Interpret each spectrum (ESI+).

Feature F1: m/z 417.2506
strong (>30%): 58.0654 [C3H8N+] 134.0965 [C9H12N+] 143.0813 [C6H11N2O2+]
medium (5-30%): 115.0868 [C5H11N2O+] 219.1137 [C12H15N2O2+] 238.1556 [C12H20N3O2+] 304.1646 [C16H22N3O3+] 313.1741
weak (<5%): 53.0348 59.0689 90.9543 96.9920 119.8926 162.0904 191.1179 413.0227 417.2457 [C22H33N4O4+ (precursor)]
Likely formula C22H32N4O4 ([M+H]+, ion C22H33N4O4+). Confidence 0.96. Eluted at 1.9 min.
Chance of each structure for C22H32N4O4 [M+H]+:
  CC(C)CC1NC(=O)C(Cc2ccccc2)N(C)C(=O)CNC(=O)C(C)N(C)C1=O (in silico), p=7%
  CC(C)CC1N=C(O)C(C)N(C)C(=O)CN=C(O)C(Cc2ccccc2)N(C)C1=O, p=5%
  CC(C)CC1NC(=O)C(C)(C)NC(=O)CNC(=O)C(Cc2ccccc2)N(C)C1=O (in silico), p=3%
  not listed, p=85%

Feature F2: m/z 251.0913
strong (>30%): 95.0856 [C7H11+] 177.0914 [C11H13O2+ (C2H2O3 lost)] 191.0703 [C11H11O3+ (C2H4O2 lost)] 205.0858 [C12H13O3+ (CH2O2 lost)] 210.0768 228.9132 233.0805 [C13H13O4+ (H2O lost)] 251.0907 [C13H15O5+ (precursor)]
medium (5-30%): 59.0495 [C3H7O+] 67.0543 [C5H7+] 81.0700 [C6H9+] 93.0700 [C7H9+] 107.0858 [C8H11+] 109.1013 121.1012 [C9H13+] 133.1014 [C10H13+] 135.1170 [C10H15+] 145.1014 [C11H13+] 149.0959 [C10H13O+] 168.0657 173.0598 [C11H9O2+ (C2H6O3 lost)] 189.0912 [C12H13O2+ (CH2O3 lost)] 191.1071 200.9186 205.1219 209.0979 233.1178 233.1535
Ion formula C13H15O5+; adduct and structure open. Confidence 0.99. Eluted at 1.7 min.
Chance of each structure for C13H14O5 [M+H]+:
  Citrinin, CC1=C2C(=COC(C)C2C)C(O)=C(C(=O)O)C1=O, p=10%
  not listed, p=90%

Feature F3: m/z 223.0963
strong (>30%): 113.9637 141.9586 149.0234 [C8H5O3+ (C4H10O lost)] 149.0597 [C9H9O2+ (C3H6O2 lost)] 159.9691 205.0859 [C12H13O3+ (H2O lost)] 223.0957 [C12H15O4+ (precursor)]
medium (5-30%): 58.0654 72.9371 75.0442 [C3H7O2+] 107.0490 [C7H7O+] 111.0440 [C6H7O2+] 119.0493 [C8H7O+] 131.9743 135.0441 [C8H7O2+ (C4H8O2 lost)] 145.0647 [C10H9O+ (C2H6O3 lost)] 147.0441 [C9H7O2+ (C3H8O2 lost)] 155.9748 159.0804 [C11H11O+ (CH2O2 + H2O lost)] 163.0751 [C10H11O2+ (C2H4O2 lost)] 177.9566 178.1224 181.0859 [C10H13O3+ (C2H2O lost)] 182.9855 187.0755 [C12H11O2+ (2 H2O lost)] 199.9970 200.9724 206.0903
Likely formula C12H14O4 ([M+H]+, ion C12H15O4+). Confidence 0.98. Eluted at 1.6 min.

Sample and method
Sample origin: Alternaria
MS platform: Q Exactive
Time: 3 weeks
Method: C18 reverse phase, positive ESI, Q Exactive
Material: fungal culture extract
Extract: ethyl acetate
Data set: Chemical and Genetic Fungal Diversity
